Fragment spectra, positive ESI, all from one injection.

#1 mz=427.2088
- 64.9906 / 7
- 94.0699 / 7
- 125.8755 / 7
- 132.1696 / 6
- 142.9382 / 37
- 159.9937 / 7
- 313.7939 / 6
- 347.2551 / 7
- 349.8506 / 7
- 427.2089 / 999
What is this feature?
No annotation. Elutes at 11.4 min.

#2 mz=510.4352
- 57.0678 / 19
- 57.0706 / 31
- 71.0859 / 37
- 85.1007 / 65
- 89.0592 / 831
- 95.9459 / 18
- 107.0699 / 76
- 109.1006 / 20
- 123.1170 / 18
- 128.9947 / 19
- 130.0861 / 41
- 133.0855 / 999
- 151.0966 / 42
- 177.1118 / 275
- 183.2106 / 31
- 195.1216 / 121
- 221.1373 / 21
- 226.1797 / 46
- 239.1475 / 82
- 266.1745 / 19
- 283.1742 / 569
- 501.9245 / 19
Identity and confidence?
C27H60NO7+; most likely C27H56O7 as [M+NH4]+. No structure assigned. (p = 0.94). Elutes at 11.2 min.
Structure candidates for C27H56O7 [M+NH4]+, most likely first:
50% CCCCCCCCCCCCCCCOCCOCCOCCOCCOCCOCCO
50% something else
Assigned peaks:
283.1742 C12H27O7+
239.1475 C10H23O6+
226.1797 C13H24NO2+
195.1216 C8H19O5+
151.0966 C6H15O4+
107.0699 C4H11O3+
85.1007 C6H13+

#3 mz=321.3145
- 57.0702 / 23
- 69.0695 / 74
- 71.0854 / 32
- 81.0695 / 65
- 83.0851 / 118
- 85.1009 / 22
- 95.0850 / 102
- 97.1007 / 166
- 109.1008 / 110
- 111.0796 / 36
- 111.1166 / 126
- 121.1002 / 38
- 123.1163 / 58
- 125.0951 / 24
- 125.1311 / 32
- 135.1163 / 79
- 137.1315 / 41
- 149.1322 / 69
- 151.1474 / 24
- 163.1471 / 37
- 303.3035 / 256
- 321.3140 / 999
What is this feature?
Ion formula C22H41O+; adduct and structure open. Class: Fatty Acyls. (p = 1.00). Elutes at 11.5 min.
Assigned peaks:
321.3140 C22H41O+ precursor
303.3035 C22H39+ loss of H2O
163.1471 C12H19+
151.1474 C11H19+
149.1322 C11H17+
137.1315 C10H17+
135.1163 C10H15+
125.1311 C9H17+
125.0951 C8H13O+
123.1163 C9H15+
121.1002 C9H13+
111.1166 C8H15+
111.0796 C7H11O+
109.1008 C8H13+
97.1007 C7H13+
95.0850 C7H11+
85.1009 C6H13+
83.0851 C6H11+
81.0695 C6H9+
71.0854 C5H11+
69.0695 C5H9+
57.0702 C4H9+

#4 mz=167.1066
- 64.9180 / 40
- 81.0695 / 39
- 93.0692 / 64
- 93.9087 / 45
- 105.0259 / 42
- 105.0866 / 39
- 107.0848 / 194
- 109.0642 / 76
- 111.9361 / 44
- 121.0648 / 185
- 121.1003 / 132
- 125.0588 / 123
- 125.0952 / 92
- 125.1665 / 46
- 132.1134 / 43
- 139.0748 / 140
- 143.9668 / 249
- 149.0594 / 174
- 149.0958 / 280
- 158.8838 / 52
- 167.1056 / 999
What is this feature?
C10H15O2+; most likely C10H14O2 as [M+H]+. No structure assigned. (p = 0.91). Elutes at 15.1 min.
Structure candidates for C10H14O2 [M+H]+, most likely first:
6% Camphorquinone, CC12CCC(C(=O)C1=O)C2(C)C
4% Oxocamphor, CC1(C)C2CCC1(C=O)C(=O)C2
4% C=C(C)C1CC(=O)C2(C)OC2C1
3% 6a-hydroxy-3,6-dimethyl-1,3,3a,4-tetrahydropentalen-2-one, CC1=CCC2C(C)C(=O)CC12O
83% something else
Assigned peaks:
167.1056 C10H15O2+ precursor
149.0958 C10H13O+ loss of H2O
139.0748 C8H11O2+ loss of C2H4
125.0952 C8H13O+ loss of C2H2O
125.0588 C7H9O2+ loss of C3H6
121.1003 C9H13+ loss of CH2O2
121.0648 C8H9O+ loss of C2H6O
109.0642 C7H9O+ loss of C3H6O
107.0848 C8H11+ loss of C2H4O2
93.0692 C7H9+ loss of C3H6O2
81.0695 C6H9+ loss of C4H6O2

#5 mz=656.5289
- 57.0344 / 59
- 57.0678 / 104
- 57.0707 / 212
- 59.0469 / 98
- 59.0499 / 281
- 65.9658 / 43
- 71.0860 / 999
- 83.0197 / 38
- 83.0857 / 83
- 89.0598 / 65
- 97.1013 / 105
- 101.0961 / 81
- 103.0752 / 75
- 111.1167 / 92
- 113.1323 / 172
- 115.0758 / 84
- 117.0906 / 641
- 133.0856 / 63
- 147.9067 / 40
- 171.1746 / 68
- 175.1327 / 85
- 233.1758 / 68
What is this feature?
C34H74NO10+; most likely C34H70O10 as [M+NH4]+. No structure assigned. (p = 0.95). Elutes at 10.9 min.
Assigned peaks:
175.1327 C9H19O3+
171.1746 C11H23O+
117.0906 C6H13O2+
115.0758 C6H11O2+
113.1323 C8H17+
111.1167 C8H15+
103.0752 C5H11O2+
101.0961 C6H13O+
97.1013 C7H13+
83.0857 C6H11+
71.0860 C5H11+
59.0499 C3H7O+

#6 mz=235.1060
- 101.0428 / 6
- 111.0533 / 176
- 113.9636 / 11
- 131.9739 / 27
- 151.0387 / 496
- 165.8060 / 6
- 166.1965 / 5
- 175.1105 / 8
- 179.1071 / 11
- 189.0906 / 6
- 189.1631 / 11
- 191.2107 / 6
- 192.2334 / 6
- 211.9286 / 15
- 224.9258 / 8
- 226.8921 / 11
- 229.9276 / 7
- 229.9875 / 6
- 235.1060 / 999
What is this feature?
No annotation. Elutes at 14.4 min.

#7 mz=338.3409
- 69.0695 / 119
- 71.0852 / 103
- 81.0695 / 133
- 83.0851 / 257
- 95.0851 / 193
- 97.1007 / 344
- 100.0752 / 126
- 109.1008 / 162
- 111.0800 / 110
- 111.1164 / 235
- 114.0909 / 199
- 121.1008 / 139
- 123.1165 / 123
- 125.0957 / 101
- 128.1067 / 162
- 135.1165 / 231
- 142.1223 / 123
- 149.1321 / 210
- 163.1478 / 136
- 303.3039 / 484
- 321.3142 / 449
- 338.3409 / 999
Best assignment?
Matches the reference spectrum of FA 22:1 amide: C22H43NO, ion [M+H]+. Elutes at 11.5 min.
Assigned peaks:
338.3409 C22H44NO+ precursor
321.3142 C22H41O+ loss of NH3
303.3039 C22H39+ loss of H2O + NH3
163.1478 C12H19+
149.1321 C11H17+
142.1223 C8H16NO+
135.1165 C10H15+
128.1067 C7H14NO+
125.0957 C8H13O+
123.1165 C9H15+
121.1008 C9H13+
114.0909 C6H12NO+
111.1164 C8H15+
111.0800 C7H11O+
109.1008 C8H13+
100.0752 C5H10NO+
97.1007 C7H13+
95.0851 C7H11+
83.0851 C6H11+
81.0695 C6H9+

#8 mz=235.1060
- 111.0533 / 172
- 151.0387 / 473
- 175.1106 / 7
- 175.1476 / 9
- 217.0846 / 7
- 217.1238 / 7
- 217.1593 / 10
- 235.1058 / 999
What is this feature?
Not annotated. Elutes at 15.1 min.

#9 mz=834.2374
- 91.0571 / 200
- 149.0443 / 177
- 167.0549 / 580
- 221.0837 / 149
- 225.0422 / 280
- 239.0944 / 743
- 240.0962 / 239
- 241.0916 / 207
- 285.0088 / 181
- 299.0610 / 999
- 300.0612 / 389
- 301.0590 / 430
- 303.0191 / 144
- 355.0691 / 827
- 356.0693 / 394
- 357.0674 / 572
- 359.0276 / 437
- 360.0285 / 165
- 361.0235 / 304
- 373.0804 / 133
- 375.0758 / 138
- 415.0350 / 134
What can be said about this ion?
No confident match or formula. Elutes at 12.8 min.

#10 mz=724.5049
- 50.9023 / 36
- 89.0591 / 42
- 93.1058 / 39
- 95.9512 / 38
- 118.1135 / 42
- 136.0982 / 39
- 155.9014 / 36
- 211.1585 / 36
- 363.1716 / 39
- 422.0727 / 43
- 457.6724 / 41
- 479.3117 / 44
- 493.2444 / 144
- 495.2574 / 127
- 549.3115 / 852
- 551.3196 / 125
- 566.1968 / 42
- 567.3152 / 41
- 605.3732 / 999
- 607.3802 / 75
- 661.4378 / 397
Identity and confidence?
Unknown. Elutes at 12.0 min.

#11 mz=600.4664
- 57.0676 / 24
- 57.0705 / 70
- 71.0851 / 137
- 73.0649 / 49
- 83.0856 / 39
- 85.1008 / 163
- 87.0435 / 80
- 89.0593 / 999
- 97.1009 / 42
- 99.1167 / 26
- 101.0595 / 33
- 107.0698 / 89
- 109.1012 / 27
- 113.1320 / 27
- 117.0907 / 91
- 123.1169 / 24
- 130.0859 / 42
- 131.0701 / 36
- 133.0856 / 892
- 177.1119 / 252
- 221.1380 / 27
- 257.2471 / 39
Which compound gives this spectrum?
Level 3: C30H62O10 | [M+NH4]+ | Polidocanol or isomer | CCCCCCCCCCCCOCCOCCOCCOCCOCCOCCOCCOCCOCCO The spectrum does not place double bonds or branches. Elutes at 10.9 min.
Assigned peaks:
257.2471 C16H33O2+
221.1380 C10H21O5+
177.1119 C8H17O4+
133.0856 C6H13O3+
131.0701 C6H11O3+
117.0907 C6H13O2+
113.1320 C8H17+
107.0698 C4H11O3+
99.1167 C7H15+
97.1009 C7H13+
89.0593 C4H9O2+
87.0435 C4H7O2+
85.1008 C6H13+
83.0856 C6H11+
73.0649 C4H9O+
71.0851 C5H11+
57.0705 C4H9+

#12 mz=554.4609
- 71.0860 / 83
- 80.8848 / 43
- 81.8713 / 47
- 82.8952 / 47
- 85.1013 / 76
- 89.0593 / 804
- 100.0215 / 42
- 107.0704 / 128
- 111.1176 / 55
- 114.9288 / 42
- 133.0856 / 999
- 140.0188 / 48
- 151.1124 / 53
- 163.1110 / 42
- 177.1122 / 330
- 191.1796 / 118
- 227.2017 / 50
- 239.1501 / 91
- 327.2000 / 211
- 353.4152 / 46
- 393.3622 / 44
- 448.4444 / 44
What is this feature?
C29H64NO8+; most likely C29H60O8 as [M+NH4]+. No structure assigned. (p = 0.94). Elutes at 11.2 min.
Structure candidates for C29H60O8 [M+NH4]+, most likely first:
24% CCCCCCCCCCCCCCCOCCOCCOCCOCCOCCOCCOCCO
6% CCCCCCCCCCCCCC(C)OCCOCCOCCOCCOCCOCCOCCO (in silico)
70% something else
Assigned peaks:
327.2000 C14H31O8+
191.1796 C14H23+
163.1110 C11H15O+
107.0704 C4H11O3+
85.1013 C6H13+
71.0860 C5H11+

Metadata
Source given for the study: environmental samples
Instrument: LTQ Orbitrap Elite
Study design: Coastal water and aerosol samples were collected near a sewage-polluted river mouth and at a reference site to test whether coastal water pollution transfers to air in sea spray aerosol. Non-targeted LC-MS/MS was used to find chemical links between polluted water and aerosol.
Sample: material: sea spray aerosol on filter
Dataset: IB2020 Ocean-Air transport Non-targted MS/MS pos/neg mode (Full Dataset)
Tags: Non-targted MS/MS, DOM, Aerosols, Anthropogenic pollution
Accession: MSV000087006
